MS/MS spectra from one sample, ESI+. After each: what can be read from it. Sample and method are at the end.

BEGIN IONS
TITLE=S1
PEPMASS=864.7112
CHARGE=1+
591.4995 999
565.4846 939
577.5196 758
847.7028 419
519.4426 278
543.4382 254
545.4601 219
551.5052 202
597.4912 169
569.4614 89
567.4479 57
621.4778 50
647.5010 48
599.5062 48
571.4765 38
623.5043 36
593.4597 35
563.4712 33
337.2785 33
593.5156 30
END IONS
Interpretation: Ion formula C55H94NO6+; adduct and structure open. Confidence 0.99. RT 9.5 min.
Fragment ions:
  847.7028 C55H93NO5+•
  647.5010 C43H67O4+
  599.5062 C39H67O4+
  597.4912 C39H65O4+
  591.4995 C37H67O5+
  577.5196 C37H69O4+
  565.4846 C35H65O5+
  551.5052 C35H67O4+
  543.4382 C35H59O4+
  519.4426 C33H59O4+

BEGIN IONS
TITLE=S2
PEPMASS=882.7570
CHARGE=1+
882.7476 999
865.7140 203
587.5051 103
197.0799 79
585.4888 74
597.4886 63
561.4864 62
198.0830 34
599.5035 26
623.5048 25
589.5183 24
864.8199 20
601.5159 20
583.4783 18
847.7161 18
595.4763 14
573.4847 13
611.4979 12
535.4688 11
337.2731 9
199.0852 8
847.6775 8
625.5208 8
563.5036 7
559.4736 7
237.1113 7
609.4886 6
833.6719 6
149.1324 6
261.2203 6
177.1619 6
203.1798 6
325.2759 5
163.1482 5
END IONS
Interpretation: Level 4: C56H100NO6+. RT 9.9 min.
Fragment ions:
  882.7476 precursor
  847.7161 C56H95O5+ loss of H2O + NH3
  623.5048 C41H67O4+
  601.5159 C39H69O4+
  599.5035 C39H67O4+
  597.4886 C39H65O4+
  595.4763 C39H63O4+
  589.5183 C38H69O4+
  587.5051 C38H67O4+
  585.4888 C38H65O4+
  573.4847 C37H65O4+
  561.4864 C36H65O4+
  337.2731 C21H37O3+
  197.0799 C10H13O4+

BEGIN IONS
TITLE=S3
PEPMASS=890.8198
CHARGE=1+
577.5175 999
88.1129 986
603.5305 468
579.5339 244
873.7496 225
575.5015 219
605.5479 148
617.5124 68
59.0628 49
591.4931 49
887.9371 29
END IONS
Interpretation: Ion formula C56H108NO6+; adduct and structure open. Class: Glycerolipids. Confidence 1.00. RT 10.1 min.
Fragment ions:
  605.5479 C39H73O4+
  579.5339 C37H71O4+
  577.5175 C37H69O4+
  575.5015 C37H67O4+

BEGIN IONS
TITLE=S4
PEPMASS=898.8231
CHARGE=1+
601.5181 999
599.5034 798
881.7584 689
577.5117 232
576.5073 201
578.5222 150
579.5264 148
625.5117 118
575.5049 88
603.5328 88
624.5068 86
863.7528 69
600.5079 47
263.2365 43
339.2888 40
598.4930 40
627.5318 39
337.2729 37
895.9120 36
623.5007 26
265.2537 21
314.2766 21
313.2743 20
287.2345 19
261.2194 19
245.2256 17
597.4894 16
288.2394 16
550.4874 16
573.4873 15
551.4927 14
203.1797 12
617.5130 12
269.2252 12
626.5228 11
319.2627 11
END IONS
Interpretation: Ion formula C58H108NO5+; adduct and structure open. Another ion of the same compound would help confirm this. Confidence 0.91. RT 10.2 min.
Fragment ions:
  603.5328 C39H71O4+
  601.5181 C39H69O4+
  599.5034 C39H67O4+
  575.5049 C37H67O4+
  339.2888 C21H39O3+
  263.2365 C18H31O+

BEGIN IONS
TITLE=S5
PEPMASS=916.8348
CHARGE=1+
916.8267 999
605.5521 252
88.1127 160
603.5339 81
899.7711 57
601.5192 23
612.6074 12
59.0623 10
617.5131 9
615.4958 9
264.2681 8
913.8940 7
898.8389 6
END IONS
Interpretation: Ion formula C58H110NO6+; adduct and structure open. Class: Glycerolipids. Confidence 0.95. RT 10.2 min.
Fragment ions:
  916.8267 precursor
  612.6074 C42H78NO+
  605.5521 C39H73O4+
  603.5339 C39H71O4+
  601.5192 C39H69O4+

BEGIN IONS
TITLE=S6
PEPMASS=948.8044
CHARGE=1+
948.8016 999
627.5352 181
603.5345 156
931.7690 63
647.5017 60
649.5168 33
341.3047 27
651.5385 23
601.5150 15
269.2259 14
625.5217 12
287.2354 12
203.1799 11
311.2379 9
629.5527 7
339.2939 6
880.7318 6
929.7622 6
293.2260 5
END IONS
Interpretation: Ion formula C61H106NO6+; adduct and structure open. Class: Glycerolipids. Confidence 1.00. RT 10.3 min.
Fragment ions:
  948.8016 precursor
  651.5385 C43H71O4+
  649.5168 C43H69O4+
  647.5017 C43H67O4+
  627.5352 C41H71O4+
  625.5217 C41H69O4+
  603.5345 C39H71O4+
  341.3047 C21H41O3+
  311.2379 C22H31O+
  287.2354 C20H31O+
  269.2259 C20H29+
  203.1799 C15H23+

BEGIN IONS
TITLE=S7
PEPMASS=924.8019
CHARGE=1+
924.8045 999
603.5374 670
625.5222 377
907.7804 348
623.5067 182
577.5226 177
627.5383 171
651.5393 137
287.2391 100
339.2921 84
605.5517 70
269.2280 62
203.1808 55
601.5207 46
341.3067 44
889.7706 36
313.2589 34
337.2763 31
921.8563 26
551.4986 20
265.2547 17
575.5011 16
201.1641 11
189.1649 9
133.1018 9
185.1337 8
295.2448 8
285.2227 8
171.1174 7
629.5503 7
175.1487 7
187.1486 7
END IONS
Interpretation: Ion formula C59H106NO6+; adduct and structure open. Class: Glycerolipids. Confidence 0.99. RT 10.4 min.
Fragment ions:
  924.8045 precursor
  907.7804 C59H103O6+ loss of NH3
  889.7706 C59H101O5+ loss of H2O + NH3
  651.5393 C43H71O4+
  627.5383 C41H71O4+
  625.5222 C41H69O4+
  623.5067 C41H67O4+
  605.5517 C39H73O4+
  603.5374 C39H71O4+
  601.5207 C39H69O4+
  341.3067 C21H41O3+
  339.2921 C24H37N+•
  269.2280 C20H29+
  203.1808 C15H23+

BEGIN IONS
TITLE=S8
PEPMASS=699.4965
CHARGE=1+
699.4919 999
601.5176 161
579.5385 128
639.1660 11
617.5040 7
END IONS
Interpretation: Likely formula C37H73O8P ([M+Na]+, ion C37H73NaO8P+). Class: Glycerophospholipids. Confidence 0.90. RT 11.5 min.
Fragment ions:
  699.4919 precursor
  601.5176 C37H70NaO4+ loss of H3PO4

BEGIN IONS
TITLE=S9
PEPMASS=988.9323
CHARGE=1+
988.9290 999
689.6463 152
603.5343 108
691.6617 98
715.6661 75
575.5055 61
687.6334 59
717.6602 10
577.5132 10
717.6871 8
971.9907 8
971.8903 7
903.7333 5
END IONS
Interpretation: Ion formula C63H122NO6+; adduct and structure open. Class: Glycerolipids. Confidence 1.00. RT 11.6 min.
Fragment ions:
  988.9290 precursor
  691.6617 C45H87O4+
  689.6463 C45H85O4+
  687.6334 C45H83O4+
  603.5343 C39H71O4+
  575.5055 C37H67O4+

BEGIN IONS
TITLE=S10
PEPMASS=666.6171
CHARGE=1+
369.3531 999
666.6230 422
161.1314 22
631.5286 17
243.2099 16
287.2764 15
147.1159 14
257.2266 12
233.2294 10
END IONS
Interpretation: cholesteryl ester; CE 18:2; C45H76O2; [M+NH4]+. Double-bond position and branching are not determined. RT 12.5 min.
Fragment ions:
  666.6230 precursor
  369.3531 C27H45+

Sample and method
Species: Homo sapiens
Run details: material: plasma; clinical group: pre-diabetic; neuropathy: absent; method: reversed-phase LC-MS positive mode QTOF
Dataset: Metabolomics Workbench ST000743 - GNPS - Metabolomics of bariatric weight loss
